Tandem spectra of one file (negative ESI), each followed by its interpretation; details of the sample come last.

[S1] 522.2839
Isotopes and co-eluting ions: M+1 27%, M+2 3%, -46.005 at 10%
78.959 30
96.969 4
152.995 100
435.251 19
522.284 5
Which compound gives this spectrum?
The ion is C24H45NO9P-. Estimated probability 1.00. It comes off at 11.7 min. CE 35.
Fragment ions: 78.959 = O3P-; 152.995 = C3H6O5P-; 435.251 = C21H40O7P- (loss of C3H5NO2); 522.284 = C24H45NO9P- (precursor)

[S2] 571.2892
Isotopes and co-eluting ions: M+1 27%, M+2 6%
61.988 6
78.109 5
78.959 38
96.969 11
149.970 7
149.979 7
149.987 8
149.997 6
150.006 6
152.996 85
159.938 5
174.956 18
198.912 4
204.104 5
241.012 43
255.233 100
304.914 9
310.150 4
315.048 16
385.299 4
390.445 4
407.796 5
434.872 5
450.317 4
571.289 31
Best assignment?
[M-H]- of LPI 16:0, C25H49O12P (rule-based lipid annotation). It comes off at 11.9 min. CE 35.
Fragment ions: 78.959 = O3P-; 96.969 = H2O4P-; 152.996 = C3H6O5P-; 241.012 = C6H10O8P-; 255.233 = C16H31O2-; 315.048 = C9H16O10P-; 571.289 = C25H48O12P- (precursor)

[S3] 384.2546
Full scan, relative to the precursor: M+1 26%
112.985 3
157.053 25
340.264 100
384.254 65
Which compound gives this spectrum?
C24H34NO3-; most likely C24H35NO3 as [M-H]-. No structure assigned. Estimated probability 0.99. It comes off at 11.3 min. CE 35.
Fragment ions: 157.053 = C10H7NO-•; 340.264 = C23H34NO- (loss of CO2); 384.254 = C24H34NO3- (precursor)

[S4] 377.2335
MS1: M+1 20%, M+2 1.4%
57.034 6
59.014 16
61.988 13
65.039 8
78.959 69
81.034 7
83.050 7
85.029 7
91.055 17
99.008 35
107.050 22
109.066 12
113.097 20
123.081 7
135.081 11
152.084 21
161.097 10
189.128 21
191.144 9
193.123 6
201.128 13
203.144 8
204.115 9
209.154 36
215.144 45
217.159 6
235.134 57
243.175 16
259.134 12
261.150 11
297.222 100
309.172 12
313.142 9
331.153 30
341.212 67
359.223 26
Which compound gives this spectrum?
The ion is C22H33O5-. Estimated probability 1.00. It comes off at 9.6 min. CE 35.
Fragment ions: 57.034 = C3H5O-; 59.014 = C2H3O2-; 65.039 = C5H5-; 81.034 = C5H5O-; 83.050 = C5H7O-; 85.029 = C4H5O2-; 91.055 = C7H7-; 99.008 = C4H3O3-; 107.050 = C7H7O-; 109.066 = C7H9O-; 113.097 = C7H13O-; 123.081 = C8H11O-; 135.081 = C9H11O-; 152.084 = C9H12O2-•; 161.097 = C11H13O-; 189.128 = C13H17O-; 191.144 = C13H19O-; 193.123 = C12H17O2-; 201.128 = C14H17O-; 203.144 = C14H19O-; 209.154 = C13H21O2-; 215.144 = C15H19O-; 217.159 = C15H21O-; 235.134 = C14H19O3-; 243.175 = C17H23O-; 297.222 = C21H29O- (loss of CH4O4); 341.212 = C22H29O3- (loss of 2 H2O); 359.223 = C22H31O4- (loss of H2O)

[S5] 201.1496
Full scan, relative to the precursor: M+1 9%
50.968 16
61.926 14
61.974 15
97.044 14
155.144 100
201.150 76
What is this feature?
The ion is C11H21O3-. Estimated probability 0.98. It comes off at 10.0 min. CE 35.
Fragment ions: 155.144 = C10H19O- (loss of CH2O2); 201.150 = C11H21O3- (precursor)

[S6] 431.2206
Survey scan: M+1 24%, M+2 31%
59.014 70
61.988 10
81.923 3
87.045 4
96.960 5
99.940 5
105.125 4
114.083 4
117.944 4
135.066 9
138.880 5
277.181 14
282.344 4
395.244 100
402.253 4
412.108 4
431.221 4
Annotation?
The ion is C22H36ClO6-. Estimated probability 0.99. It comes off at 9.7 min. CE 35.
Fragment ions: 59.014 = C2H3O2-; 135.066 = C5H11O4-; 277.181 = C17H25O3-; 395.244 = C22H35O6- (loss of HCl); 431.221 = C22H36ClO6- (precursor)

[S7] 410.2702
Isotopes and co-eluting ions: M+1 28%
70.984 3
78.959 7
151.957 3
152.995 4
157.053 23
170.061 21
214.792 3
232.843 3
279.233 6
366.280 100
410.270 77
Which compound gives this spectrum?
C26H36NO3-; most likely C26H37NO3 as [M-H]-. No structure assigned. Estimated probability 0.98. It comes off at 10.3 min. CE 35.
Fragment ions: 157.053 = C10H7NO-•; 170.061 = C11H8NO-; 279.233 = C18H31O2-; 366.280 = C25H36NO- (loss of CO2); 410.270 = C26H36NO3- (precursor)

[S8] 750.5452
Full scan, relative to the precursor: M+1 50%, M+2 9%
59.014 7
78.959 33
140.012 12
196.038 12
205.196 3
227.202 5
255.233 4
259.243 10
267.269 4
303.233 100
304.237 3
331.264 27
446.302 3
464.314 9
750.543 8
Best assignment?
C43H77NO7P-; most likely C43H78NO7P as [M-H]-. No structure assigned. Estimated probability 0.96. It comes off at 11.2 min. CE 35.
Fragment ions: 59.014 = C2H3O2-; 78.959 = O3P-; 140.012 = C2H7NO4P-; 196.038 = C5H11NO5P-; 227.202 = C14H27O2-; 259.243 = C19H31-; 303.233 = C20H31O2-; 331.264 = C22H35O2-; 464.314 = C23H47NO6P-; 750.543 = C43H77NO7P- (precursor)

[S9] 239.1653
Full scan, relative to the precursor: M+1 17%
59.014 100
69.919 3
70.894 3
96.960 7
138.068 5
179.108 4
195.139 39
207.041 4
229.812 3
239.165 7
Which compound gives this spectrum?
C14H23O3-; most likely C14H24O3 as [M-H]-. No structure assigned. Estimated probability 0.88. It comes off at 10.1 min. CE 35.
Fragment ions: 59.014 = C2H3O2-; 195.139 = C12H19O2- (loss of C2H4O); 239.165 = C14H23O3- (precursor)

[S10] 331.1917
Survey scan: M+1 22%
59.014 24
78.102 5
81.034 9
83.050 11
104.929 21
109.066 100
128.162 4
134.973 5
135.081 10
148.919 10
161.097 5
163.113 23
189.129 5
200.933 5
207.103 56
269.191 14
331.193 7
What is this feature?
C20H27O4-; most likely C20H28O4 as [M-H]-. No structure assigned. Estimated probability 0.97. It comes off at 9.5 min. CE 35.
Fragment ions: 59.014 = C2H3O2-; 81.034 = C5H5O-; 83.050 = C5H7O-; 109.066 = C7H9O-; 135.081 = C9H11O-; 161.097 = C11H13O-; 163.113 = C11H15O-; 189.129 = C13H17O-; 207.103 = C12H15O3-; 269.191 = C19H25O- (loss of CH2O3); 331.193 = C20H27O4- (precursor)
Ranked candidates for C20H28O4 [M-H]-: CC#CCCC(O)C=CC1CCC(=O)C1CC=CCCCC(=O)O 0.29; Prostaglandin J3, CCC=CCC(O)C=CC1C(=O)C=CC1CC=CCCCC(=O)O 0.06; something else 0.65

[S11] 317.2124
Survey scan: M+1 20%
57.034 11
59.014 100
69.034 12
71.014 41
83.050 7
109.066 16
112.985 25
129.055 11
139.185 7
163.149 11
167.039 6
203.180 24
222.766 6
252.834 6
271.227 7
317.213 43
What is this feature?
C20H29O3-; most likely C20H30O3 as [M-H]-. No structure assigned. Likely class: Fatty Acyls. Estimated probability 0.98. It comes off at 10.8 min. CE 35.
Fragment ions: 57.034 = C3H5O-; 59.014 = C2H3O2-; 69.034 = C4H5O-; 71.014 = C3H3O2-; 83.050 = C5H7O-; 109.066 = C7H9O-; 129.055 = C6H9O3-; 163.149 = C12H19-; 203.180 = C15H23-; 317.213 = C20H29O3- (precursor)

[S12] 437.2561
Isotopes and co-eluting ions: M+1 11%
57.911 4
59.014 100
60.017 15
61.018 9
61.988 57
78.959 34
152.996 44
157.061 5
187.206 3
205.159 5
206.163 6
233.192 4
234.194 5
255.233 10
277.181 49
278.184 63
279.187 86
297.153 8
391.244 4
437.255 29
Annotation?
Unknown. It comes off at 9.9 min. CE 35.

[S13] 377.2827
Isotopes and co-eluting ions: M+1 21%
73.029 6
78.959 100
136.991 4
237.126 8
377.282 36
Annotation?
C20H42O4P-; most likely C20H43O4P as [M-H]-. No structure assigned. Likely class: Organic phosphoric acids and derivatives. Estimated probability 0.96. It comes off at 10.8 min. CE 35.
Fragment ions: 78.959 = O3P-; 237.126 = C10H22O4P-; 377.282 = C20H42O4P- (precursor)
Ranked candidates for C20H43O4P [M-H]-: didecyl hydrogen phosphate, CCCCCCCCCCOP(=O)(O)OCCCCCCCCCC 0.29; bis(3,7-dimethyloctyl) hydrogen phosphate, CC(C)CCCC(C)CCOP(=O)(O)OCCC(C)CCCC(C)C 0.07; bis(8-methylnonyl) hydrogen phosphate, CC(C)CCCCCCCOP(=O)(O)OCCCCCCCC(C)C 0.05; didecan-5-yl hydrogen phosphate, CCCCCC(CCCC)OP(=O)(O)OC(CCCC)CCCCC 0.03; something else 0.56

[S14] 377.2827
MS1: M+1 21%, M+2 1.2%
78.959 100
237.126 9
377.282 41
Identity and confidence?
C20H42O4P-; most likely C20H43O4P as [M-H]-. No structure assigned. Estimated probability 0.96. It comes off at 11.2 min. CE 35.
Fragment ions: 78.959 = O3P-; 237.126 = C10H22O4P-; 377.282 = C20H42O4P- (precursor)
Ranked candidates for C20H43O4P [M-H]-: didecyl hydrogen phosphate, CCCCCCCCCCOP(=O)(O)OCCCCCCCCCC 0.29; bis(3,7-dimethyloctyl) hydrogen phosphate, CC(C)CCCC(C)CCOP(=O)(O)OCCC(C)CCCC(C)C 0.07; bis(8-methylnonyl) hydrogen phosphate, CC(C)CCCCCCCOP(=O)(O)OCCCCCCCC(C)C 0.05; didecan-5-yl hydrogen phosphate, CCCCCC(CCCC)OP(=O)(O)OC(CCCC)CCCCC 0.03; something else 0.56

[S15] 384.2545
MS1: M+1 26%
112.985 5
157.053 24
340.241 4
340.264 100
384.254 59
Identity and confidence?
C24H34NO3-; most likely C24H35NO3 as [M-H]-. No structure assigned. Estimated probability 0.99. It comes off at 10.0 min. CE 35.
Fragment ions: 157.053 = C10H7NO-•; 340.264 = C23H34NO- (loss of CO2); 384.254 = C24H34NO3- (precursor)

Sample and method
Organism: Homo sapiens
Mass spectrometer: Thermo Fusion Tribrid Orbitrap
Material: colon biopsy
Clinical group: ulcerative colitis
Treatment: after FMT-AID
Run details: chromatography: Reversed phase; ACQUITY UPLC CSH C18 (100 x 1 mm, 1.7 um); factor: Post-FMT; sample source: Biopsy
Title: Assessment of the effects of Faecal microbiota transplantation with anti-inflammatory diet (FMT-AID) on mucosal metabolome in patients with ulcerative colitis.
